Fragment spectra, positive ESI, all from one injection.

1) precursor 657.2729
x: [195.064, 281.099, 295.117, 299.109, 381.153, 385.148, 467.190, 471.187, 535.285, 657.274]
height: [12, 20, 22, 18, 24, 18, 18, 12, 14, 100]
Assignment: Likely formula C29H46O15 ([M+Na]+, ion C29H46NaO15+). Likely class: Carboxylic acids and derivatives. Observed at 6.3 min.
Peak formulas, by exact mass: m/z 195.064 C8H12NaO4+; m/z 281.099 C12H18NaO6+; m/z 295.117 C15H19O6+; m/z 299.109 C12H20NaO7+; m/z 471.187 C22H31O11+; m/z 657.274 precursor
Ranked candidates for C29H46O15 [M+Na]+: COC(=O)CC(C)OC(=O)CC(C)OC(=O)CC(C)OC(=O)CC(C)OC(=O)CC(C)OC(=O)CC(C)OC(=O)CC(C)O (in silico): 0.18; something else: 0.82

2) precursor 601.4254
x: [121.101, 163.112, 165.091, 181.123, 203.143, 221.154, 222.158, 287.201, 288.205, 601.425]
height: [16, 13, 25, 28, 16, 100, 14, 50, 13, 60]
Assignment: Best ion formula, uncertain: C40H57O4+. Observed at 6.8 min.
Peak formulas, by exact mass: m/z 121.101 C9H13+; m/z 163.112 C11H15O+; m/z 165.091 C10H13O2+; m/z 181.123 C11H17O2+; m/z 203.143 C14H19O+; m/z 221.154 C14H21O2+; m/z 287.201 C19H27O2+; m/z 601.425 precursor

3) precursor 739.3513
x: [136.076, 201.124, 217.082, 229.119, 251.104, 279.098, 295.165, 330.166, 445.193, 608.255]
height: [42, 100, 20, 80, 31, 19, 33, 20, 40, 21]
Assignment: Likely formula C33H50N6O13 ([M+H]+, ion C33H51N6O13+). Likely class: Polypeptides. Observed at 4.2 min.
Peak formulas, by exact mass: m/z 136.076 C8H10NO+; m/z 201.124 C9H17N2O3+; m/z 217.082 C8H13N2O5+; m/z 229.119 C10H17N2O4+; m/z 295.165 C15H23N2O4+; m/z 330.166 C14H24N3O6+; m/z 608.255 C27H38N5O11+

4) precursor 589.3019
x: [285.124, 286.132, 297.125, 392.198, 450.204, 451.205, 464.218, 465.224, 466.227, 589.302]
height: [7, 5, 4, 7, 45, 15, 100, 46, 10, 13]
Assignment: Likely formula C33H40N4O6 ([M+H]+, ion C33H41N4O6+). Likely class: Tetrapyrroles and derivatives. Observed at 4.9 min.
Peak formulas, by exact mass: m/z 285.124 C16H17N2O3+; m/z 297.125 C17H17N2O3+; m/z 392.198 C23H26N3O3+; m/z 464.218 C26H30N3O5+; m/z 589.302 precursor
Ranked candidates for C33H40N4O6 [M+H]+: CC=C1C(=CC2=NC(=Cc3[nH]c(CC4NC(=O)C(CC)=C4C)c(C)c3CCC(=O)O)C(CCC(=O)O)=C2C)NC(=O)C1C (in silico): 0.13; something else: 0.87

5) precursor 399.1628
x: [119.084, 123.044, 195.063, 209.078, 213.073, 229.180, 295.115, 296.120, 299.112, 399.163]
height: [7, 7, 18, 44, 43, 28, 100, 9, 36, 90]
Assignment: Likely formula C17H28O9 ([M+Na]+, ion C17H28NaO9+). Likely class: Carboxylic acids and derivatives. Observed at 5.2 min.
Peak formulas, by exact mass: m/z 123.044 C7H7O2+; m/z 195.063 C8H12NaO4+; m/z 209.078 C9H14NaO4+; m/z 213.073 C8H14NaO5+; m/z 229.180 C13H25O3+; m/z 295.115 C13H20NaO6+; m/z 299.112 C14H19O7+; m/z 399.163 precursor
Ranked candidates for C17H28O9 [M+Na]+: COC(=O)CC(C)OC(=O)CC(C)OC(=O)CC(C)OC(=O)CC(C)O (in silico): 0.20; something else: 0.80

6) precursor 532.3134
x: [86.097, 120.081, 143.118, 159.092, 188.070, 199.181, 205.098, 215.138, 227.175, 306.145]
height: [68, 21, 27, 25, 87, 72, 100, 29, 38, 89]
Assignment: Likely formula C27H41N5O6 ([M+H]+, ion C27H42N5O6+). Likely class: Polypeptides. Observed at 4.3 min.
Peak formulas, by exact mass: m/z 86.097 C5H12N+; m/z 143.118 C7H15N2O+; m/z 159.092 C10H11N2+; m/z 188.070 C11H10NO2+; m/z 199.181 C11H23N2O+; m/z 205.098 C11H13N2O2+; m/z 215.138 C10H19N2O3+; m/z 227.175 C12H23N2O2+; m/z 306.145 C15H20N3O4+
Ranked candidates for C27H41N5O6 [M+H]+: CCC(C)C(NC(=O)C(N)CC(C)C)C(=O)NC(C(=O)NC(Cc1c[nH]c2ccccc12)C(=O)O)C(C)O (in silico): 0.05; CCC(C)C(N)C(=O)NC(C(=O)NC(C(=O)NC(Cc1c[nH]c2ccccc12)C(=O)O)C(C)O)C(C)CC (in silico): 0.05; CCC(C)C(N)C(=O)NC(CC(C)C)C(=O)NC(C(=O)NC(Cc1c[nH]c2ccccc12)C(=O)O)C(C)O (in silico): 0.04; CC(C)CC(N)C(=O)NC(CC(C)C)C(=O)NC(C(=O)NC(Cc1c[nH]c2ccccc12)C(=O)O)C(C)O (in silico): 0.04; something else: 0.82

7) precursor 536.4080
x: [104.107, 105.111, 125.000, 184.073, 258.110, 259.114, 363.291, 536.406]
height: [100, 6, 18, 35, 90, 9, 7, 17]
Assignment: Likely formula C28H58NO6P ([M+H]+, ion C28H59NO6P+). Likely class: Glycerophospholipids. Observed at 7.6 min.
Peak formulas, by exact mass: m/z 104.107 C5H14NO+; m/z 125.000 C2H6O4P+; m/z 184.073 C5H15NO4P+; m/z 258.110 C8H21NO6P+; m/z 536.406 precursor
Ranked candidates for C28H58NO6P [M+H]+: CC(=CCOCC(O)COP(=O)([O-])OCC[N+](C)(C)C)CCCC(C)CCCC(C)CCCC(C)C (in silico): 0.17; something else: 0.83

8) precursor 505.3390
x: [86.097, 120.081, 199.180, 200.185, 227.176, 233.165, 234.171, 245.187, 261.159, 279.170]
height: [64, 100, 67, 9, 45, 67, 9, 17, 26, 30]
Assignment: Likely formula C27H44N4O5 ([M+H]+, ion C27H45N4O5+). Observed at 4.6 min.
Peak formulas, by exact mass: m/z 86.097 C5H12N+; m/z 199.180 C11H23N2O+; m/z 227.176 C12H23N2O2+; m/z 233.165 C14H21N2O+; m/z 245.187 C12H25N2O3+; m/z 261.159 C15H21N2O2+; m/z 279.170 C15H23N2O3+

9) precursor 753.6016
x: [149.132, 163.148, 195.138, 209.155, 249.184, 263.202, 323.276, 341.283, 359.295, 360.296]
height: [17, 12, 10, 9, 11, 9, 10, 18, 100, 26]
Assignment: Ion formula C48H81O6+; adduct and structure open. Likely class: Steroids and steroid derivatives. Observed at 7.4 min.
Peak formulas, by exact mass: m/z 149.132 C11H17+; m/z 163.148 C12H19+; m/z 195.138 C12H19O2+; m/z 249.184 C16H25O2+; m/z 263.202 C17H27O2+; m/z 341.283 C24H37O+; m/z 359.295 C24H39O2+

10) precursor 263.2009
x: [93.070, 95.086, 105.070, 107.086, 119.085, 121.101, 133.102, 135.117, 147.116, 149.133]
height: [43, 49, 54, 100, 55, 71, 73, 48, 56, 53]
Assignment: Ion formula C17H27O2+; adduct and structure open. Observed at 5.9 min.
Peak formulas, by exact mass: m/z 93.070 C7H9+; m/z 95.086 C7H11+; m/z 105.070 C8H9+; m/z 107.086 C8H11+; m/z 119.085 C9H11+; m/z 121.101 C9H13+; m/z 133.102 C10H13+; m/z 135.117 C10H15+; m/z 147.116 C11H15+; m/z 149.133 C11H17+

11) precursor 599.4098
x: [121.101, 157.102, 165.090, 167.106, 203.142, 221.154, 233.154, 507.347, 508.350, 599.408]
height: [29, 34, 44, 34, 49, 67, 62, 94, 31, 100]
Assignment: Ion formula C40H55O4+; adduct and structure open. Likely class: Prenol lipids. Observed at 6.1 min.
Peak formulas, by exact mass: m/z 121.101 C9H13+; m/z 157.102 C12H13+; m/z 165.090 C10H13O2+; m/z 167.106 C10H15O2+; m/z 203.142 C14H19O+; m/z 221.154 C14H21O2+; m/z 233.154 C15H21O2+; m/z 507.347 C33H47O4+ (C7H8 lost); m/z 599.408 precursor

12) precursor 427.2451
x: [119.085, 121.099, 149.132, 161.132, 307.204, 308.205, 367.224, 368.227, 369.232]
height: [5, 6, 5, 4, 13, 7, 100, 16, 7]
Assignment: Likely formula C24H36O5 ([M+Na]+, ion C24H36NaO5+). Observed at 7.3 min.
Peak formulas, by exact mass: m/z 119.085 C9H11+; m/z 149.132 C11H17+; m/z 307.204 C20H28NaO+; m/z 367.224 C22H32NaO3+ (C2H4O2 lost)

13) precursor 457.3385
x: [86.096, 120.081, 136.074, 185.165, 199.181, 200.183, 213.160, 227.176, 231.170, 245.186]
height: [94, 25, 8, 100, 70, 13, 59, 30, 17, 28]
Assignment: Likely formula C23H44N4O5 ([M+H]+, ion C23H45N4O5+). Observed at 4.3 min.
Peak formulas, by exact mass: m/z 86.096 C5H12N+; m/z 185.165 C10H21N2O+; m/z 199.181 C11H23N2O+; m/z 213.160 C11H21N2O2+; m/z 227.176 C12H23N2O2+; m/z 231.170 C11H23N2O3+; m/z 245.186 C12H25N2O3+

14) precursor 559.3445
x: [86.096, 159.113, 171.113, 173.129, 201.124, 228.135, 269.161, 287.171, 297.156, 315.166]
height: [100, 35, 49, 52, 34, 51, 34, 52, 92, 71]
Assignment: Likely formula C25H46N6O8 ([M+H]+, ion C25H47N6O8+). Observed at 4.0 min.
Peak formulas, by exact mass: m/z 86.096 C5H12N+; m/z 159.113 C7H15N2O2+; m/z 171.113 C8H15N2O2+; m/z 173.129 C8H17N2O2+; m/z 201.124 C9H17N2O3+; m/z 228.135 C10H18N3O3+; m/z 269.161 C12H21N4O3+; m/z 287.171 C12H23N4O4+; m/z 297.156 C13H21N4O4+; m/z 315.166 C13H23N4O5+

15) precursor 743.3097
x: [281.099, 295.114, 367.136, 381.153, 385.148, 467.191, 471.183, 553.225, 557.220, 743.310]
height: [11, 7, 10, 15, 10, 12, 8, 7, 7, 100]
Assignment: Likely formula C33H52O17 ([M+Na]+, ion C33H52NaO17+). Likely class: Carboxylic acids and derivatives. Observed at 6.5 min.
Peak formulas, by exact mass: m/z 281.099 C12H18NaO6+; m/z 367.136 C16H24NaO8+; m/z 381.153 C17H26NaO8+; m/z 467.191 C23H31O10+; m/z 471.183 C20H32NaO11+; m/z 553.225 C25H38NaO12+; m/z 557.220 C24H38NaO13+; m/z 743.310 precursor
Ranked candidates for C33H52O17 [M+Na]+: COC(=O)CC(C)OC(=O)CC(C)OC(=O)CC(C)OC(=O)CC(C)OC(=O)CC(C)OC(=O)CC(C)OC(=O)CC(C)OC(=O)CC(C)O (in silico): 0.16; something else: 0.84

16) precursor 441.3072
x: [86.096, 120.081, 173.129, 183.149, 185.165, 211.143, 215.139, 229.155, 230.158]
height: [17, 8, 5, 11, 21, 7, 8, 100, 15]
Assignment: Likely formula C22H40N4O5 ([M+H]+, ion C22H41N4O5+). Observed at 4.0 min.
Peak formulas, by exact mass: m/z 86.096 C5H12N+; m/z 173.129 C8H17N2O2+; m/z 183.149 C10H19N2O+; m/z 185.165 C10H21N2O+; m/z 211.143 C11H19N2O2+; m/z 215.139 C10H19N2O3+; m/z 229.155 C11H21N2O3+

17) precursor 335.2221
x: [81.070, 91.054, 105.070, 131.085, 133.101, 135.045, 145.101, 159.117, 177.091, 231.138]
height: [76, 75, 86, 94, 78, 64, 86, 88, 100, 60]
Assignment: Ion formula C20H31O4+; adduct and structure open. Observed at 6.8 min.
Peak formulas, by exact mass: m/z 81.070 C6H9+; m/z 91.054 C7H7+; m/z 105.070 C8H9+; m/z 131.085 C10H11+; m/z 133.101 C10H13+; m/z 135.045 C8H7O2+; m/z 145.101 C11H13+; m/z 159.117 C12H15+; m/z 177.091 C11H13O2+; m/z 231.138 C15H19O2+

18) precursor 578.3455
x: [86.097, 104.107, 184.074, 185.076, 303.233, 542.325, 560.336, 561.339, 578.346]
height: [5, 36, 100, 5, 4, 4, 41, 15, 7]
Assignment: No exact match. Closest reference: LPC 18:2 ([M+H]+ 520.3398), shifted by +58.0055 (+C2H2O2). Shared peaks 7, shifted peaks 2. Ion C28H53NO9P+, neutral C28H52NO9P. Observed at 4.9 min.
Peak formulas, by exact mass: m/z 86.097 C5H12N+; m/z 104.107 C5H14NO+; m/z 184.074 C5H15NO4P+; m/z 560.336 C28H51NO8P+ (H2O lost); m/z 578.346 precursor

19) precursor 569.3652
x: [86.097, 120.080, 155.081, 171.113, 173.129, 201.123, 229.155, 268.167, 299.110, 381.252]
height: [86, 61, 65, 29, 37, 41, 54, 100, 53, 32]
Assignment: Likely formula C27H48N6O7 ([M+H]+, ion C27H49N6O7+). Observed at 4.2 min.
Peak formulas, by exact mass: m/z 86.097 C5H12N+; m/z 155.081 C7H11N2O2+; m/z 171.113 C8H15N2O2+; m/z 173.129 C8H17N2O2+; m/z 201.123 C9H17N2O3+; m/z 229.155 C11H21N2O3+; m/z 268.167 C13H22N3O3+; m/z 299.110 C10H15N6O5+; m/z 381.252 C21H35NO5+•

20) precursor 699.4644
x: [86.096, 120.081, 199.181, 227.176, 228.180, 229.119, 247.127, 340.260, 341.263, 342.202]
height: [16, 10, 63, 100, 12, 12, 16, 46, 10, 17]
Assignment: Likely formula C34H62N6O9 ([M+H]+, ion C34H63N6O9+). Observed at 4.7 min.
Peak formulas, by exact mass: m/z 86.096 C5H12N+; m/z 199.181 C11H23N2O+; m/z 227.176 C12H23N2O2+; m/z 340.260 C18H34N3O3+; m/z 342.202 C16H28N3O5+

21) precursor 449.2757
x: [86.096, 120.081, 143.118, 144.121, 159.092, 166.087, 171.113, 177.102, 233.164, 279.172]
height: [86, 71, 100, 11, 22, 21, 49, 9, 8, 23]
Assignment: Likely formula C23H36N4O5 ([M+H]+, ion C23H37N4O5+). Likely class: Polypeptides. Observed at 4.3 min.
Peak formulas, by exact mass: m/z 86.096 C5H12N+; m/z 143.118 C7H15N2O+; m/z 159.092 C10H11N2+; m/z 166.087 C9H12NO2+; m/z 171.113 C8H15N2O2+; m/z 177.102 C10H13N2O+

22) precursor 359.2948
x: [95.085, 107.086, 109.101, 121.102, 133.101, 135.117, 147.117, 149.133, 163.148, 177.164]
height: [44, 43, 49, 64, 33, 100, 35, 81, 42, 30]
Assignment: Ion formula C24H39O2+; adduct and structure open. Likely class: Steroids and steroid derivatives. Observed at 7.4 min.
Peak formulas, by exact mass: m/z 95.085 C7H11+; m/z 107.086 C8H11+; m/z 109.101 C8H13+; m/z 121.102 C9H13+; m/z 133.101 C10H13+; m/z 135.117 C10H15+; m/z 147.117 C11H15+; m/z 149.133 C11H17+; m/z 163.148 C12H19+; m/z 177.164 C13H21+

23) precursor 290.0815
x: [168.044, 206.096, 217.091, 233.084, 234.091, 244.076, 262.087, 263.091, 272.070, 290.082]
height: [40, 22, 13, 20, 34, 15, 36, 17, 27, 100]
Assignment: Ion formula C18H12NO3+; adduct and structure open. Observed at 5.3 min.
Peak formulas, by exact mass: m/z 168.044 C11H6NO+; m/z 206.096 C15H12N+ (C3O3 lost); m/z 233.084 C16H11NO+•; m/z 234.091 C16H12NO+ (C2O2 lost); m/z 244.076 C17H10NO+ (CH2O2 lost); m/z 262.087 C17H12NO2+ (CO lost); m/z 272.070 C18H10NO2+ (H2O lost); m/z 290.082 precursor

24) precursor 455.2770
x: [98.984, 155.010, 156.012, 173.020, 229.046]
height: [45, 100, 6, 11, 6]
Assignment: Likely formula C21H43O8P ([M+H]+, ion C21H44O8P+). Likely class: Glycerophospholipids. Observed at 7.2 min.
Peak formulas, by exact mass: m/z 98.984 H4O4P+; m/z 155.010 C3H8O5P+; m/z 173.020 C3H10O6P+

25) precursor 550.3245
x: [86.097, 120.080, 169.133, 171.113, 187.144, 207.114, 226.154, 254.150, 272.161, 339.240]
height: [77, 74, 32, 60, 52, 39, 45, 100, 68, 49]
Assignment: Likely formula C27H43N5O7 ([M+H]+, ion C27H44N5O7+). Likely class: Polypeptides. Observed at 4.2 min.
Peak formulas, by exact mass: m/z 86.097 C5H12N+; m/z 169.133 C9H17N2O+; m/z 171.113 C8H15N2O2+; m/z 187.144 C9H19N2O2+; m/z 207.114 C11H15N2O2+; m/z 226.154 C11H20N3O2+; m/z 254.150 C12H20N3O3+; m/z 272.161 C12H22N3O4+; m/z 339.240 C17H31N4O3+

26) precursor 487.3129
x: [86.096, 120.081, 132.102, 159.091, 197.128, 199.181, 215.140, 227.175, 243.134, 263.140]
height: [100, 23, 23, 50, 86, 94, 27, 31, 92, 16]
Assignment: Likely formula C23H42N4O7 ([M+H]+, ion C23H43N4O7+). Observed at 4.1 min.
Peak formulas, by exact mass: m/z 86.096 C5H12N+; m/z 132.102 C6H14NO2+; m/z 159.091 C10H11N2+; m/z 197.128 C10H17N2O2+; m/z 199.181 C11H23N2O+; m/z 215.140 C10H19N2O3+; m/z 227.175 C12H23N2O2+; m/z 243.134 C11H19N2O4+; m/z 263.140 C14H19N2O3+

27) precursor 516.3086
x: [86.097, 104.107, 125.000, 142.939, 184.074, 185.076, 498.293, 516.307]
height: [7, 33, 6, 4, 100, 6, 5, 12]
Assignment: lysophosphatidylcholine; LPC 18:4; C26H46NO7P; [M+H]+. The chain is known only by its carbons and double bonds. Observed at 6.0 min.
Peak formulas, by exact mass: m/z 86.097 C5H12N+; m/z 104.107 C5H14NO+; m/z 125.000 C2H6O4P+; m/z 184.074 C5H15NO4P+; m/z 516.307 precursor

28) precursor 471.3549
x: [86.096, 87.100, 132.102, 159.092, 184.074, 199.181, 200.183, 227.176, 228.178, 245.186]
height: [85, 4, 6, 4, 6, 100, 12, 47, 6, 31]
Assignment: Likely formula C24H46N4O5 ([M+H]+, ion C24H47N4O5+). Observed at 4.5 min.
Peak formulas, by exact mass: m/z 86.096 C5H12N+; m/z 132.102 C6H14NO2+; m/z 159.092 C10H11N2+; m/z 199.181 C11H23N2O+; m/z 227.176 C12H23N2O2+; m/z 245.186 C12H25N2O3+

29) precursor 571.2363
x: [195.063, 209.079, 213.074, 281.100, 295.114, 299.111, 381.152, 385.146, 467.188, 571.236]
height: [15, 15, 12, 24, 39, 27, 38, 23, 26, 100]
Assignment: Likely formula C25H40O13 ([M+Na]+, ion C25H40NaO13+). Observed at 5.9 min.
Peak formulas, by exact mass: m/z 195.063 C8H12NaO4+; m/z 209.079 C9H14NaO4+; m/z 213.074 C8H14NaO5+; m/z 281.100 C12H18NaO6+; m/z 295.114 C13H20NaO6+; m/z 299.111 C12H20NaO7+; m/z 381.152 C17H26NaO8+; m/z 385.146 C16H26NaO9+; m/z 467.188 C21H32NaO10+; m/z 571.236 precursor
Ranked candidates for C25H40O13 [M+Na]+: COC(=O)CC(C)OC(=O)CC(C)OC(=O)CC(C)OC(=O)CC(C)OC(=O)CC(C)OC(=O)CC(C)O (in silico): 0.18; CCC(O)C(=O)OC(CC)C(=O)OC(CC)C(=O)OC(CC)C(=O)OC(CC)C(=O)OC(CC)C(=O)OC: 0.04; something else: 0.78

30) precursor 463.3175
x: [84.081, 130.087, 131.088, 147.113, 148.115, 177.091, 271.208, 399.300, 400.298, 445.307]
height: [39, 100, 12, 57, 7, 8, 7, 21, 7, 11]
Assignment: Ion formula C26H43N2O5+; adduct and structure open. Observed at 5.4 min.
Peak formulas, by exact mass: m/z 84.081 C5H10N+; m/z 130.087 C6H12NO2+; m/z 147.113 C6H15N2O2+; m/z 177.091 C11H13O2+; m/z 399.300 C25H39N2O2+ (CH2O2 + H2O lost); m/z 445.307 C26H41N2O4+ (H2O lost)

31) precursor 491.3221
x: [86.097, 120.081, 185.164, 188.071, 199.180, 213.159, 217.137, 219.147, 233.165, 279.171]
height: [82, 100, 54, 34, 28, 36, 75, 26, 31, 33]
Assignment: Likely formula C26H42N4O5 ([M+H]+, ion C26H43N4O5+). Likely class: Polypeptides. Observed at 4.4 min.
Peak formulas, by exact mass: m/z 86.097 C5H12N+; m/z 185.164 C10H21N2O+; m/z 188.071 C11H10NO2+; m/z 199.180 C11H23N2O+; m/z 213.159 C11H21N2O2+; m/z 233.165 C14H21N2O+; m/z 279.171 C15H23N2O3+

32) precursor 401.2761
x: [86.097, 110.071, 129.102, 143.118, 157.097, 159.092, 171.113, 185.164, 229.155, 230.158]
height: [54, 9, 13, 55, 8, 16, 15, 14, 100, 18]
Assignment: Likely formula C19H36N4O5 ([M+H]+, ion C19H37N4O5+). Observed at 4.0 min.
Peak formulas, by exact mass: m/z 86.097 C5H12N+; m/z 110.071 C5H8N3+; m/z 129.102 C6H13N2O+; m/z 143.118 C7H15N2O+; m/z 157.097 C7H13N2O2+; m/z 159.092 C10H11N2+; m/z 171.113 C8H15N2O2+; m/z 185.164 C10H21N2O+; m/z 229.155 C11H21N2O3+
Ranked candidates for C19H36N4O5 [M+H]+: CC(C)CC(NC(=O)C(NC(=O)C(CC(C)C)NC(=O)CN)C(C)C)C(=O)O (in silico): 0.07; CCC(C)C(NC(=O)C(NC(=O)C(CC(C)C)NC(=O)CN)C(C)C)C(=O)O (in silico): 0.03; something else: 0.90

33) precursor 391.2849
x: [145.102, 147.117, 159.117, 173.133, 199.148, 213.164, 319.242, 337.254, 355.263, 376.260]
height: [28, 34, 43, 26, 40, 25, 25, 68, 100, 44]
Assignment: Ion formula C24H39O4+; adduct and structure open. Likely class: Steroids and steroid derivatives. Observed at 6.0 min.
Peak formulas, by exact mass: m/z 145.102 C11H13+; m/z 147.117 C11H15+; m/z 159.117 C12H15+; m/z 173.133 C13H17+; m/z 199.148 C15H19+; m/z 213.164 C16H21+; m/z 319.242 C24H31+ (H8O4 lost); m/z 337.254 C24H33O+ (3 H2O lost); m/z 355.263 C24H35O2+ (2 H2O lost); m/z 376.260 C23H36O4+•

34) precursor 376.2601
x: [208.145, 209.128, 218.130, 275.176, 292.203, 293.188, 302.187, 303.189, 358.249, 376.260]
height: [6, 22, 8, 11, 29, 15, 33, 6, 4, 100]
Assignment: Ion formula C21H34N3O3+; adduct and structure open. Likely class: Benzene and substituted derivatives. Observed at 6.0 min.
Peak formulas, by exact mass: m/z 208.145 C11H18N3O+; m/z 209.128 C11H17N2O2+; m/z 218.130 C12H16N3O+; m/z 275.176 C16H23N2O2+; m/z 292.203 C16H26N3O2+ (C5H8O lost); m/z 293.188 C19H23N3+•; m/z 302.187 C17H24N3O2+ (C4H10O lost); m/z 358.249 C21H32N3O2+ (H2O lost); m/z 376.260 precursor

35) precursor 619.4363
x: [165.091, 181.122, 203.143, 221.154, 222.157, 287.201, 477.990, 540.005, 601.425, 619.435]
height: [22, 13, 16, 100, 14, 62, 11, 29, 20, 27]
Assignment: Likely formula C40H58O5 ([M+H]+, ion C40H59O5+). Observed at 6.8 min.
Peak formulas, by exact mass: m/z 165.091 C10H13O2+; m/z 181.122 C11H17O2+; m/z 203.143 C14H19O+; m/z 221.154 C14H21O2+; m/z 287.201 C19H27O2+; m/z 601.425 C40H57O4+ (H2O lost); m/z 619.435 precursor

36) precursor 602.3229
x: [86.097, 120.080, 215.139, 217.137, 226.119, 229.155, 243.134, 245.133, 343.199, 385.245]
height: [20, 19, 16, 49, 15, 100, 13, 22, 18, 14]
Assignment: Likely formula C27H47N5O8S ([M+H]+, ion C27H48N5O8S+). Observed at 4.1 min.
Peak formulas, by exact mass: m/z 86.097 C5H12N+; m/z 215.139 C10H19N2O3+; m/z 217.137 C10H21N2OS+; m/z 226.119 C10H16N3O3+; m/z 229.155 C11H21N2O3+; m/z 243.134 C11H19N2O4+; m/z 343.199 C15H27N4O5+; m/z 385.245 C18H33N4O5+

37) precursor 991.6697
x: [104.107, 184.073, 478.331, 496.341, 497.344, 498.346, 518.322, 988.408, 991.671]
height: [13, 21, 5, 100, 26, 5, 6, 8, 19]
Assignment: Ion formula C48H101N2O14P2+; adduct and structure open. Observed at 6.6 min.
Peak formulas, by exact mass: m/z 104.107 C5H14NO+; m/z 184.073 C5H15NO4P+; m/z 991.671 precursor

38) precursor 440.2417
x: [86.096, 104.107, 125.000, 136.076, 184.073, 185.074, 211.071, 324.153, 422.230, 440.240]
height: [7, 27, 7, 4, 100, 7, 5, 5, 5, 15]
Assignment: [M+H]+ of PC 11:0, C19H38NO8P. Observed at 4.4 min.
Peak formulas, by exact mass: m/z 86.096 C5H12N+; m/z 104.107 C5H14NO+; m/z 125.000 C2H6O4P+; m/z 136.076 C8H10NO+; m/z 184.073 C5H15NO4P+; m/z 422.230 C19H37NO7P+ (H2O lost); m/z 440.240 precursor

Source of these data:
Source: Kyphosus
Mass spectrometer: maXis
Material: gut digesta
Gut section: midgut 4
Extract: 50% MeOH/H2O
Method: polar C18, ESI positive, DDA, maXis HD
Project: Fishgut Samples from Kona June 2019
Repository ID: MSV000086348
